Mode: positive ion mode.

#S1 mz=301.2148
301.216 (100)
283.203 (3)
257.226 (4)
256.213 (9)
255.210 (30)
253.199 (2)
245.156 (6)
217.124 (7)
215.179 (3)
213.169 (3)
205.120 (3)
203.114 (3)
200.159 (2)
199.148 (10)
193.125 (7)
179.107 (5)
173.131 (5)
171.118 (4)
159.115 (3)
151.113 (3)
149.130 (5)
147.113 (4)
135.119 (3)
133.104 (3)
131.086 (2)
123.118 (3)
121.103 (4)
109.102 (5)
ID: Composition C20H29O2+; not identified further. Class: Prenol lipids. Confidence 0.99. Observed at 317 s.
Peak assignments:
109.102 = C8H13+
123.118 = C9H15+
131.086 = C10H11+
151.113 = C10H15O+
159.115 = C12H15+
171.118 = C13H15+
173.131 = C13H17+
179.107 = C11H15O2+
199.148 = C15H19+
205.120 = C13H17O2+
215.179 = C16H23+
217.124 = C14H17O2+
245.156 = C16H21O2+
255.210 = C19H27+
257.226 = C19H29+
283.203 = C20H27O+
Possible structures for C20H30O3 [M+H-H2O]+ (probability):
(Ent-7alpha)-7-Hydroxy-8(14),15-pimaradien-19-oic acid, C=CC1(C)C=C2C(O)CC3C(C)(C(=O)O)CCCC3(C)C2CC1: 0.14
none of these: 0.86

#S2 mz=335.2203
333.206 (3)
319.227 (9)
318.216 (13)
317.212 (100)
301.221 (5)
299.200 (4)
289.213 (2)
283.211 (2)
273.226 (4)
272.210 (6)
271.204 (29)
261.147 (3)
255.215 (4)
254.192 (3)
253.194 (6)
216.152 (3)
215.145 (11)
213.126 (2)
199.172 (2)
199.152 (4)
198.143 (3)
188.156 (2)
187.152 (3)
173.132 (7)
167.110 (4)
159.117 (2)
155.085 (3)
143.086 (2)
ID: C20H31O4+; most likely C20H30O4 as [M+H]+. No structure assigned. Confidence 0.90. Observed at 302 s.
Peak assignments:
173.132 = C13H17+
215.145 = C15H19O+
253.194 = C19H25+
271.204 = C19H27O+
299.200 = C20H27O2+
317.212 = C20H29O3+

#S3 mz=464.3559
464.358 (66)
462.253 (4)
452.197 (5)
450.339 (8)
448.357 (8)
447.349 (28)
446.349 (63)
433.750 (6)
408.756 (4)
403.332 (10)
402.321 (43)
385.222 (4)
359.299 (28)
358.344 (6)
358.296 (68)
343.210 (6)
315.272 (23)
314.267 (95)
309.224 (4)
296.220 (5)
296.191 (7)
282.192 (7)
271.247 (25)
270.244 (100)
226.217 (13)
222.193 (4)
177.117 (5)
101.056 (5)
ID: C24H50NO7+; most likely C24H49NO7 as [M+H]+. No structure assigned. Confidence 0.87. Observed at 322 s.
Peak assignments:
226.217 = C14H28NO+
270.244 = C16H32NO2+
282.192 = C12H28NO6+
309.224 = C15H33O6+
314.267 = C18H36NO3+
358.296 = C20H40NO4+
402.321 = C22H44NO5+
446.349 = C24H48NO6+
450.339 = C23H48NO7+
464.358 = C24H50NO7+ precursor
Possible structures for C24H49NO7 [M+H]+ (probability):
CCCCCCCCCCCC(=O)N(CCOCCOCCO)CCOCCOCCO (in silico): 0.22
none of these: 0.78

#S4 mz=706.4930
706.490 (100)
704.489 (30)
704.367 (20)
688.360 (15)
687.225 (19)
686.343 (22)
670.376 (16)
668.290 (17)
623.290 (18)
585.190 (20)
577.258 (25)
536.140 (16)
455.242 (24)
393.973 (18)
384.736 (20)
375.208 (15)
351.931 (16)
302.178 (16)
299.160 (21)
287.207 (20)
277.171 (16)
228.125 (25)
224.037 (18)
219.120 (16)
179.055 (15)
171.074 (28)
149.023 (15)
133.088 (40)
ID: Not annotated. Observed at 258 s.

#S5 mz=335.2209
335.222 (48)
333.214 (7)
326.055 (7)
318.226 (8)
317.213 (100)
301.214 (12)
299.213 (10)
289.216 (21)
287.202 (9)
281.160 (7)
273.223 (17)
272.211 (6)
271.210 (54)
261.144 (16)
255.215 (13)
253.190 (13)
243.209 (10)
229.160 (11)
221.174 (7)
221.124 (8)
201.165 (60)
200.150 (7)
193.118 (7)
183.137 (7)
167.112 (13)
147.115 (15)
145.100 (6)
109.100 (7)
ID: C20H31O4+; most likely C20H30O4 as [M+H]+. No structure assigned. Confidence 0.98. Observed at 305 s.
Peak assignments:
109.100 = C8H13+
145.100 = C11H13+
147.115 = C11H15+
183.137 = C11H19O2+
201.165 = C15H21+
221.174 = C11H25O4+
229.160 = C16H21O+
243.209 = C18H27+
273.223 = C19H29O+
287.202 = C19H27O2+
289.216 = C19H29O2+
317.213 = C20H29O3+
335.222 = C20H31O4+ precursor
Possible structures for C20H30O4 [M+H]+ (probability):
C=CC1(C)CC(O)C2(CCC3C(C)(C(=O)O)CCCC3(C)C2=O)C1: 0.43
none of these: 0.57

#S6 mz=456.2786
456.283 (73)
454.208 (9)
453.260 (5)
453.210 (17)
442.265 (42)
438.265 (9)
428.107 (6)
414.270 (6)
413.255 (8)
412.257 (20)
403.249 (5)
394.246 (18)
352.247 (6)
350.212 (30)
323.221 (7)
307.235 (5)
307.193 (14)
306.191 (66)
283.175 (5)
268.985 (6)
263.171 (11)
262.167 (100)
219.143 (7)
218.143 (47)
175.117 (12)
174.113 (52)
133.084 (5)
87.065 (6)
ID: Composition C20H42NO10+; not identified further. Another ion of the same compound would help confirm this. Confidence 0.92. Observed at 155 s.
Peak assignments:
174.113 = C8H16NO3+
262.167 = C12H24NO5+
283.175 = C12H27O7+
306.191 = C14H28NO6+
323.221 = C19H31O4+
394.246 = C18H36NO8+
412.257 = C18H38NO9+
414.270 = C18H40NO9+
438.265 = C20H40NO9+
442.265 = C19H40NO10+
456.283 = C20H42NO10+ precursor

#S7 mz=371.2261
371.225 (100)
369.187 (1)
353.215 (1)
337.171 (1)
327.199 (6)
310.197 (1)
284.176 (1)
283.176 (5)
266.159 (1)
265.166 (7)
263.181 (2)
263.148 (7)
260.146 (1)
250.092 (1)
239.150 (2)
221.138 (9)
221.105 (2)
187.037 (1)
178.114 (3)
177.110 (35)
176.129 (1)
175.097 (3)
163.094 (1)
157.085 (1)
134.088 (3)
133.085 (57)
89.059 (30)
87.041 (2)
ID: Composition C16H35O9+; not identified further. Class: Organooxygen compounds. Confidence 1.00. Observed at 149 s.
Peak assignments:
89.059 = C4H9O2+
133.085 = C6H13O3+
175.097 = C8H15O4+
177.110 = C8H17O4+
221.138 = C10H21O5+
265.166 = C12H25O6+
283.176 = C12H27O7+
327.199 = C14H31O8+
371.225 = C16H35O9+ precursor

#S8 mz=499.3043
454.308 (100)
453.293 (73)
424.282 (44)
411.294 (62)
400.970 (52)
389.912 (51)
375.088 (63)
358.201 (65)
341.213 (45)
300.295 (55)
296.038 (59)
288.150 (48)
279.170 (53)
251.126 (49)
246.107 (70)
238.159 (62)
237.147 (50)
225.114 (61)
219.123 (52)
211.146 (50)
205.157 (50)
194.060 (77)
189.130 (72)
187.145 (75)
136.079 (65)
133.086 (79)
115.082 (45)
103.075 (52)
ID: Unassigned. Observed at 311 s.

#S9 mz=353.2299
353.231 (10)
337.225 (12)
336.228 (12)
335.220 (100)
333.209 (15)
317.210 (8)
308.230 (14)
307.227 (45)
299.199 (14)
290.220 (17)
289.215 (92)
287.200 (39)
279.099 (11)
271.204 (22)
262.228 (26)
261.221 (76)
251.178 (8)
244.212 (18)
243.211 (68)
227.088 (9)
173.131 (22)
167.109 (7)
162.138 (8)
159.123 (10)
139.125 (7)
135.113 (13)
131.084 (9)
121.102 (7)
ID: Composition C20H33O5+; not identified further. Confidence 1.00. Observed at 273 s.
Peak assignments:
121.102 = C9H13+
131.084 = C10H11+
173.131 = C13H17+
227.088 = C11H15O5+
243.211 = C18H27+
251.178 = C19H23+
261.221 = C18H29O+
271.204 = C19H27O+
287.200 = C19H27O2+
289.215 = C19H29O2+
299.199 = C20H27O2+
307.227 = C19H31O3+
317.210 = C20H29O3+
335.220 = C20H31O4+
353.231 = C20H33O5+ precursor

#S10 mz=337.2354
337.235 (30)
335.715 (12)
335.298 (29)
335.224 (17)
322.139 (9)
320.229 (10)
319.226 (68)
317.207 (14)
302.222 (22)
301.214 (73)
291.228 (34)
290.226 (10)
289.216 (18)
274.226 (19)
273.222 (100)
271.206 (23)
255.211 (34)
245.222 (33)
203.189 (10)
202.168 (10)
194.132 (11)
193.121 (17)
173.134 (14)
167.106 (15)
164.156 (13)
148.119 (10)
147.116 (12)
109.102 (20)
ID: Composition C20H33O4+; not identified further. Confidence 1.00. Observed at 287 s.
Peak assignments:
109.102 = C8H13+
147.116 = C11H15+
167.106 = C10H15O2+
193.121 = C12H17O2+
255.211 = C19H27+
271.206 = C19H27O+
273.222 = C19H29O+
289.216 = C19H29O2+
291.228 = C19H31O2+
301.214 = C20H29O2+
319.226 = C20H31O3+
337.235 = C20H33O4+ precursor

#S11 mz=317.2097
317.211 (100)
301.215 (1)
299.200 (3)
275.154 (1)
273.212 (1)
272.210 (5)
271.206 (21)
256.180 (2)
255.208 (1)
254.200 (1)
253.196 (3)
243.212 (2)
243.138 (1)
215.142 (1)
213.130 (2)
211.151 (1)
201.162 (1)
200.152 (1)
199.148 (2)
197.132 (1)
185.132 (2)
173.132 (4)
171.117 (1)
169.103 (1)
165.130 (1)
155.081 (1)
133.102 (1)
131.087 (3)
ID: Composition C20H29O3+; not identified further. Confidence 0.99. Observed at 312 s.
Peak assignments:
133.102 = C10H13+
171.117 = C13H15+
173.132 = C13H17+
185.132 = C14H17+
197.132 = C15H17+
199.148 = C15H19+
215.142 = C15H19O+
243.138 = C16H19O2+
243.212 = C18H27+
253.196 = C19H25+
271.206 = C19H27O+
299.200 = C20H27O2+
317.211 = C20H29O3+ precursor

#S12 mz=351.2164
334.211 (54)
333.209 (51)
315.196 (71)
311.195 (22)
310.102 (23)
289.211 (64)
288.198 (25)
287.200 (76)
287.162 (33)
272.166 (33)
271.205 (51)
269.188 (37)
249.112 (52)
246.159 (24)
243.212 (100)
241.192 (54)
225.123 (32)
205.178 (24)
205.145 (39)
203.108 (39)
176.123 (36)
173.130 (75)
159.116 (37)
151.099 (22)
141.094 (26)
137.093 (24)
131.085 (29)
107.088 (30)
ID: Composition C20H31O5+; not identified further. Confidence 1.00. Observed at 268 s.
Peak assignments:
131.085 = C10H11+
159.116 = C12H15+
173.130 = C13H17+
203.108 = C13H15O2+
205.145 = C10H21O4+
205.178 = C11H25O3+
243.212 = C18H27+
249.112 = C14H17O4+
269.188 = C19H25O+
271.205 = C19H27O+
287.162 = C18H23O3+
287.200 = C19H27O2+
315.196 = C20H27O3+
333.209 = C20H29O4+

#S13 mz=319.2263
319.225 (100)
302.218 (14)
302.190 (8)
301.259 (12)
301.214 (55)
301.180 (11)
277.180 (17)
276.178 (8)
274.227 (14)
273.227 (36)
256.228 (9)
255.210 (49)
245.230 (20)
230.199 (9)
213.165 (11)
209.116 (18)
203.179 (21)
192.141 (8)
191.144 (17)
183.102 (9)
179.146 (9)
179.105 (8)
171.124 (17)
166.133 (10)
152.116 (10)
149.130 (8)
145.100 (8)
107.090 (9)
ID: Composition C20H31O3+; not identified further. Confidence 1.00. Observed at 256 s.
Peak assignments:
145.100 = C11H13+
179.105 = C11H15O2+
183.102 = C10H15O3+
191.144 = C13H19O+
203.179 = C15H23+
209.116 = C12H17O3+
213.165 = C16H21+
255.210 = C19H27+
277.180 = C17H25O3+
301.214 = C20H29O2+
319.225 = C20H31O3+ precursor
Possible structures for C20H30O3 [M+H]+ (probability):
Steviol, C=C1CC23CCC4C(C)(C(=O)O)CCCC4(C)C2CCC1(O)C3: 0.07
12-Hydroxyabietic acid, CC(C)C1=CC2=CCC3C(C)(C(=O)O)CCCC3(C)C2CC1O: 0.03
none of these: 0.90

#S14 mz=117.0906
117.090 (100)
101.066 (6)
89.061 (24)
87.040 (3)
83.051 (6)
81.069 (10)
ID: C6H13O2+; most likely C6H12O2 as [M+H]+. No structure assigned. Confidence 0.94. Observed at 209 s.
Peak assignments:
81.069 = C6H9+
89.061 = C4H9O2+
117.090 = C6H13O2+ precursor
Possible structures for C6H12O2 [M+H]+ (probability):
Butyl acetate, CCCCOC(C)=O: 0.38
ethyl butanoate, CCCC(=O)OCC: 0.17
2-ethylbutyric acid, CCC(CC)C(=O)O: 0.13
none of these: 0.32

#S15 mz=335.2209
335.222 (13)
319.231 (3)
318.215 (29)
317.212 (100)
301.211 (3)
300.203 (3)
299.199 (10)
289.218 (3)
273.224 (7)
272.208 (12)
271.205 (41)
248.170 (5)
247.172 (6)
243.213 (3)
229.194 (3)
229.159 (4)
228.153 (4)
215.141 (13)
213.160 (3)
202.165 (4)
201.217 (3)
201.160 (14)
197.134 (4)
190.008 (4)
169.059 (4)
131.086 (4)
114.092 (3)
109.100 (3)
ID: C20H31O4+; most likely C20H30O4 as [M+H]+. No structure assigned. Confidence 0.89. Observed at 304 s.
Peak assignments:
215.141 = C15H19O+
247.172 = C16H23O2+
271.205 = C19H27O+
299.199 = C20H27O2+
317.212 = C20H29O3+
335.222 = C20H31O4+ precursor

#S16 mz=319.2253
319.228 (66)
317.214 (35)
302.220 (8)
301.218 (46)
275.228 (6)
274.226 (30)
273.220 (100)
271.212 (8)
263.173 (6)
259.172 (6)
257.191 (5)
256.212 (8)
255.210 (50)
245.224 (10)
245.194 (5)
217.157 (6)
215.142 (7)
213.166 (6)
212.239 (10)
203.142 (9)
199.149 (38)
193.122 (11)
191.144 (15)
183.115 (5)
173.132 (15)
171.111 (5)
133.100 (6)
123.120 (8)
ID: Composition C20H31O3+; not identified further. Confidence 1.00. Observed at 289 s.
Peak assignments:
133.100 = C10H13+
173.132 = C13H17+
191.144 = C13H19O+
193.122 = C12H17O2+
199.149 = C15H19+
203.142 = C14H19O+
213.166 = C16H21+
215.142 = C15H19O+
217.157 = C15H21O+
245.224 = C18H29+
255.210 = C19H27+
257.191 = C18H25O+
259.172 = C17H23O2+
273.220 = C19H29O+
301.218 = C20H29O2+
319.228 = C20H31O3+ precursor

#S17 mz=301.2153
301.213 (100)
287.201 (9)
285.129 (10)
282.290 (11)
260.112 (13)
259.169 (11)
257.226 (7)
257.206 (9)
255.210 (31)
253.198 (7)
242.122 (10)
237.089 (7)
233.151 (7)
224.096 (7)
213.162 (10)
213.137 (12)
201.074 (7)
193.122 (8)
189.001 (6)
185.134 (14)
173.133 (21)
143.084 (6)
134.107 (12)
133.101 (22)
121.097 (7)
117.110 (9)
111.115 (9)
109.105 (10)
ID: Composition C20H29O2+; not identified further. Confidence 0.96. Observed at 278 s.
Peak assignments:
111.115 = C8H15+
133.101 = C10H13+
143.084 = C11H11+
173.133 = C13H17+
185.134 = C14H17+
193.122 = C12H17O2+
213.162 = C16H21+
233.151 = C15H21O2+
255.210 = C19H27+
257.226 = C19H29+
259.169 = C17H23O2+
287.201 = C19H27O2+
301.213 = C20H29O2+ precursor

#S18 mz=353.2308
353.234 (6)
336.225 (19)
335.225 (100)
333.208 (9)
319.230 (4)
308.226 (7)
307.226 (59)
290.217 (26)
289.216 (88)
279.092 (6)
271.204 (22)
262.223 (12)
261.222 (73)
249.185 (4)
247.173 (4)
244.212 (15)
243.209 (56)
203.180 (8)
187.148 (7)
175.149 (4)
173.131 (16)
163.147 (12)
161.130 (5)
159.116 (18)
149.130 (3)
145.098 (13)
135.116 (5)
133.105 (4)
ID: C20H33O5+; most likely C20H32O5 as [M+H]+. No structure assigned. Confidence 0.96. Observed at 272 s.
Peak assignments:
135.116 = C10H15+
159.116 = C12H15+
161.130 = C12H17+
163.147 = C12H19+
173.131 = C13H17+
187.148 = C14H19+
203.180 = C15H23+
243.209 = C18H27+
261.222 = C18H29O+
271.204 = C19H27O+
289.216 = C19H29O2+
307.226 = C19H31O3+
335.225 = C20H31O4+
353.234 = C20H33O5+ precursor

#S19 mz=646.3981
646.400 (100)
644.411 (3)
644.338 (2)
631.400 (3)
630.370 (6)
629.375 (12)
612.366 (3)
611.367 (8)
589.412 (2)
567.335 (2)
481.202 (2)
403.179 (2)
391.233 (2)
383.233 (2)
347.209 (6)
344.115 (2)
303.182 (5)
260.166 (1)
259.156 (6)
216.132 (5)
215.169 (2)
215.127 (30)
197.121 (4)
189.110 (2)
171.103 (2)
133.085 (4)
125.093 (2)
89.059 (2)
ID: Composition C29H60NO14+; not identified further. Confidence 0.97. Observed at 237 s.
Peak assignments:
89.059 = C4H9O2+
133.085 = C6H13O3+
171.103 = C9H15O3+
189.110 = C9H17O4+
215.127 = C11H19O4+
260.166 = C16H22NO2+
303.182 = C15H27O6+
403.179 = C15H31O12+
567.335 = C27H51O12+
611.367 = C29H55O13+
629.375 = C29H57O14+
630.370 = C28H56NO14+
646.400 = C29H60NO14+ precursor

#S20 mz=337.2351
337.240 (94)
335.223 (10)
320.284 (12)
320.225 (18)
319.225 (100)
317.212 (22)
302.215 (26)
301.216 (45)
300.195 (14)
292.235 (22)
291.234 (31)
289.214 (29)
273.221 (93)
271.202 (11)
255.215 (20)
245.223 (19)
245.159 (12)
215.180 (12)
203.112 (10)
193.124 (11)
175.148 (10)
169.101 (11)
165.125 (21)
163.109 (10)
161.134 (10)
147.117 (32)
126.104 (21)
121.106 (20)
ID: C20H33O4+; most likely C20H32O4 as [M+H]+. No structure assigned. Confidence 0.93. Observed at 312 s.
Peak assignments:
147.117 = C11H15+
161.134 = C12H17+
169.101 = C13H13+
175.148 = C13H19+
193.124 = C12H17O2+
215.180 = C16H23+
273.221 = C19H29O+
289.214 = C19H29O2+
291.234 = C19H31O2+
301.216 = C20H29O2+
319.225 = C20H31O3+
337.240 = C20H33O4+ precursor

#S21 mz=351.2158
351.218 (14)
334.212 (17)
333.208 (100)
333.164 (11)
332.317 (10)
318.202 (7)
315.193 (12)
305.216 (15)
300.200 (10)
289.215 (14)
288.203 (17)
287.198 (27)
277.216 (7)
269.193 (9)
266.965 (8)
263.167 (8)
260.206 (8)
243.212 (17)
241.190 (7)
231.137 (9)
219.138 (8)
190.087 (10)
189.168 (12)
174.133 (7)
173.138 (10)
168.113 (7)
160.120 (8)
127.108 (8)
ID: Composition C20H31O5+; not identified further. Confidence 0.99. Observed at 280 s.
Peak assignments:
219.138 = C14H19O2+
231.137 = C15H19O2+
243.212 = C18H27+
263.167 = C16H23O3+
277.216 = C18H29O2+
287.198 = C19H27O2+
289.215 = C19H29O2+
315.193 = C20H27O3+
333.208 = C20H29O4+
351.218 = C20H31O5+ precursor

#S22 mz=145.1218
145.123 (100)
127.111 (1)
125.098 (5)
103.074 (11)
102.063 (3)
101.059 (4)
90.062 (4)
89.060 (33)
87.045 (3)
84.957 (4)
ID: C8H17O2+; most likely C8H16O2 as [M+H]+. No structure assigned. Class: Fatty Acyls. Confidence 0.97. Observed at 279 s.
Peak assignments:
87.045 = C4H7O2+
101.059 = C5H9O2+
103.074 = C5H11O2+
145.123 = C8H17O2+ precursor
Possible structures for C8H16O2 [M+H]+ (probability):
octanoate, CCCCCCCC(=O)O: 0.35
Methyl heptanoate, CCCCCCC(=O)OC: 0.16
6-Methylheptanoic acid, CC(C)CCCCC(=O)O: 0.05
2-Methylheptanoic acid, CCCCCC(C)C(=O)O: 0.04
5-Methylheptanoic acid, CCC(C)CCCC(=O)O: 0.04
none of these: 0.36

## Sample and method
Instrument: maXis
Run type: blank
Dataset: skin swabs
Keywords: skin swabs, lesions
